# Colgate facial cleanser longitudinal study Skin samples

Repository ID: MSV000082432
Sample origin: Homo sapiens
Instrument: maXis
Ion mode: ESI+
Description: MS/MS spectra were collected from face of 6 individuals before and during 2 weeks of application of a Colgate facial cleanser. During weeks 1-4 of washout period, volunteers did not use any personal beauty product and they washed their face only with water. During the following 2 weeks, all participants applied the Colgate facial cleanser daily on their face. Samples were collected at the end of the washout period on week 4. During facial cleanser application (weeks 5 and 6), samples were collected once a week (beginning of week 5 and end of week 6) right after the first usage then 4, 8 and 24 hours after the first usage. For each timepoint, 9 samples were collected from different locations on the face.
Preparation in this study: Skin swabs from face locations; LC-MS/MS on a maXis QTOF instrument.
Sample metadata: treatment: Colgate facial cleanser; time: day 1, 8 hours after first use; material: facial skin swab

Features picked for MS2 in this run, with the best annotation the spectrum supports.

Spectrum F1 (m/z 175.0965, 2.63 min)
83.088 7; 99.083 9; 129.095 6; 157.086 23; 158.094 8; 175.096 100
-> Ion C8H15O4+, likely [M+H]+ of C8H14O4; structure open. Estimated probability 0.93.
Peak formulas, by exact mass: 157.086 C8H13O3+ | 175.096 C8H15O4+ precursor
Structure candidates for C8H14O4 [M+H]+, most likely first: Suberic acid, O=C(O)CCCCCCC(=O)O, p=14% | dioxan-3-yl 2-methylpropanoate, CC(C)C(=O)OC1CCCOO1, p=4% | other, p=82%

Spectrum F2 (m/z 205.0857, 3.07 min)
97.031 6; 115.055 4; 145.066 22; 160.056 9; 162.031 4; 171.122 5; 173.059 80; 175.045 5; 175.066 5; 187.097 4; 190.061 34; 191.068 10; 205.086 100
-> Ion formula C12H13O3+; adduct and structure open. Estimated probability 1.00.
Peak formulas, by exact mass: 173.059 C11H9O2+ | 191.068 C11H11O3+ | 205.086 C12H13O3+ precursor

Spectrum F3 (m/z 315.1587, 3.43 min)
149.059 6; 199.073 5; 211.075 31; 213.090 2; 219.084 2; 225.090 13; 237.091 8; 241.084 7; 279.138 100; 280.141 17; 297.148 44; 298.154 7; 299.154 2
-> Ion formula C19H23O4+; adduct and structure open. Estimated probability 1.00.
Peak formulas, by exact mass: 149.059 C9H9O2+ | 211.075 C14H11O2+ | 225.090 C15H13O2+ | 237.091 C16H13O2+ | 241.084 C15H13O3+ | 279.138 C19H19O2+ | 297.148 C19H21O3+

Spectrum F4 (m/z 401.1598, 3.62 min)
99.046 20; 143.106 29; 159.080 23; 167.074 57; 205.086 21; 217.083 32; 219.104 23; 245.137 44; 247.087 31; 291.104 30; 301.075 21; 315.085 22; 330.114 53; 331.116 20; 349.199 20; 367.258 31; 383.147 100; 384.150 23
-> No confident match or formula.

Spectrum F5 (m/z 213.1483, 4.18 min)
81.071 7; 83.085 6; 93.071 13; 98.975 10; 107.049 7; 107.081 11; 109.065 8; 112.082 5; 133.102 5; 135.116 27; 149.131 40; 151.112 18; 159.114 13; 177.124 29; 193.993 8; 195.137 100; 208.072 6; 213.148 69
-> Level 3: related to the [M+H]+ ion of Loliolide, CC1(C)CC(O)CC2(C)OC(=O)C=C12, with +CH4 (+16.0313 Da). Likely C12H20O3, observed as [M+H]+. The formula is firmer than the structure.
Peak formulas, by exact mass: 81.071 C6H9+ | 93.071 C7H9+ | 109.065 C7H9O+ | 135.116 C10H15+ | 149.131 C11H17+ | 151.112 C10H15O+ | 195.137 C12H19O2+ | 213.148 C12H21O3+ precursor
